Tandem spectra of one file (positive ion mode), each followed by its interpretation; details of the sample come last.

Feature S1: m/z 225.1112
minor (0-25%)	137.0956 [C9H13O+],93.0695 [C7H9+],151.0748 [C9H11O2+],91.0537 [C7H7+],67.0541 [C5H7+],157.1005,125.0592 [C7H9O2+],225.1122 [C12H17O4+ precursor],193.0853 [C11H13O3+],207.1371,131.0850 [C10H11+],79.0539 [C6H7+],111.0800 [C7H11O+],171.1160,147.0798 [C10H11O+],151.1111 [C10H15O+]
major (25-100%)	147.1161 [C11H15+],193.1215,165.1267,95.0851 [C7H11+],109.1008 [C8H13+],175.1110,149.0954 [C10H13O+],81.0695 [C6H9+],121.1007 [C9H13+],119.0850 [C9H11+],183.1372,165.0902 [C10H13O2+],105.0695 [C8H9+],123.0799 [C8H11O+],197.1527,71.0489 [C4H7O+],97.0644 [C6H9O+],133.1007 [C10H13+],109.0644 [C7H9O+],107.0850 [C8H11+]
The ion is C12H17O4+. (p = 0.99). Retention time: 8.3 min.

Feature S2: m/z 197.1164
minor (0-25%)	161.0953 [C11H13O+],81.0695 [C6H9+],93.0694 [C7H9+],119.0850 [C9H11+],123.1163 [C9H15+],55.0180 [C3H3O+],143.0848 [C11H11+],79.0539 [C6H7+],95.0486 [C6H7O+],69.0697 [C5H9+],83.0487 [C5H7O+],137.0954 [C9H13O+],83.0851 [C6H11+],117.0693 [C9H9+],179.1059 [C11H15O2+],85.0644 [C5H9O+],55.0543 [C4H7+],197.1160 [C11H17O3+ precursor],95.0851,69.0333,109.0643,97.0643,57.0335,71.0489,131.0848,113.0589,111.0435,128.0616
major (25-100%)	133.1006 [C10H13+],109.1007 [C8H13+],91.0538 [C7H7+],151.1110 [C10H15O+],67.0541 [C5H7+],105.0694 [C8H9+],107.0850 [C8H11+]
The ion is C11H17O3+. (p = 1.00). Retention time: 8.3 min.

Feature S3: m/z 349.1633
minor (0-25%)	173.0954 [C12H13O+],275.1266 [C16H19O4+],243.1006 [C15H15O3+],183.1157 [C14H15+],225.1265 [C16H17O+],201.1263 [C14H17O+],171.1159 [C13H15+],289.1060 [C16H17O5+],239.1059 [C16H15O2+],257.0796,257.1516,189.0903 [C12H13O2+],185.1323 [C14H17+],119.0851 [C9H11+],107.0851 [C8H11+],271.1672,159.1161 [C12H15+],331.1894,169.1006 [C13H13+],173.1314 [C13H17+]
major (25-100%)	349.1620 [C19H25O6+ precursor],271.1318 [C17H19O3+],289.1423 [C17H21O4+],229.1214 [C15H17O2+],317.1372 [C18H21O5+],243.1367 [C16H19O2+],257.1161 [C16H17O3+],201.0901 [C13H13O2+],215.1061 [C14H15O2+],331.1525 [C19H23O5+],299.1263 [C18H19O4+],187.1109 [C13H15O+],229.0857 [C14H13O3+],211.1110 [C15H15O+],303.1577 [C18H23O4+],157.1005 [C12H13+]
The ion is C19H25O6+. (p = 1.00). Retention time: 8.3 min.

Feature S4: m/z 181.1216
minor (0-25%)	135.1162 [C10H15+],163.1110 [C11H15O+],107.0851 [C8H11+],121.1006 [C9H13+],95.0851 [C7H11+],93.0695 [C7H9+],145.1008 [C11H13+],139.0750 [C8H11O2+],111.0435 [C6H7O2+],125.0593 [C7H9O2+],81.0695 [C6H9+],123.0801 [C8H11O+],121.0641 [C8H9O+],59.0491 [C3H7O+],153.1268 [C10H17O+],109.1005 [C8H13+],119.0850 [C9H11+],69.0696 [C5H9+],135.0801,79.0538 [C6H7+],55.0543 [C4H7+],57.0698 [C4H9+],137.1319 [C10H17+],111.0798,97.0642 [C6H9O+],113.0594,107.0483 [C7H7O+],91.0538 [C7H7+]
major (25-100%)	181.1214 [C11H17O2+ precursor]
C11H16O2, seen as [M+H]+. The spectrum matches Dihydroactinidiolide, CC1(C)CCCC2(C)OC(=O)C=C12 (MSI level 2). Retention time: 8.3 min.

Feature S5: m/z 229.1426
minor (0-25%)	107.0850 [C8H11+],197.1161 [C11H17O3+],91.0538 [C7H7+],123.1164 [C9H15+],81.0695 [C6H9+],83.0851 [C6H11+],67.0541 [C5H7+],189.1114 [C9H17O4+],111.0798 [C7H11O+],109.0643 [C7H9O+],105.0694 [C8H9+],95.0850 [C7H11+],169.1217 [C10H17O2+],169.1006,193.1207,143.0846 [C11H11+],157.0856 [C8H13O3+],139.0746 [C8H11O2+],183.1163,183.1367 [C11H19O2+],201.0900,95.0489 [C6H7O+],85.0643 [C5H9O+],97.0645 [C6H9O+]
major (25-100%)	133.1006 [C10H13+],151.1111 [C10H15O+],215.1268 [C11H19O4+],179.1057 [C11H15O2+],109.1007 [C8H13+],85.0280 [C4H5O2+],119.0850 [C9H11+],137.0956 [C9H13O+],161.0953 [C11H13O+],211.1316 [C12H19O3+],93.0694 [C7H9+],165.0903 [C10H13O2+]
The ion is C12H21O4+. (p = 1.00). Retention time: 8.3 min.

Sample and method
Source given for the study: environmental samples
Preparation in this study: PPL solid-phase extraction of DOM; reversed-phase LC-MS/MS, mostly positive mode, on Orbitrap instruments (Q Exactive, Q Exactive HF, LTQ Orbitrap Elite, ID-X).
Extract: PPL solid-phase extraction
Material: algae extract 45% in marine DOM
Method: laboratory 16
Title: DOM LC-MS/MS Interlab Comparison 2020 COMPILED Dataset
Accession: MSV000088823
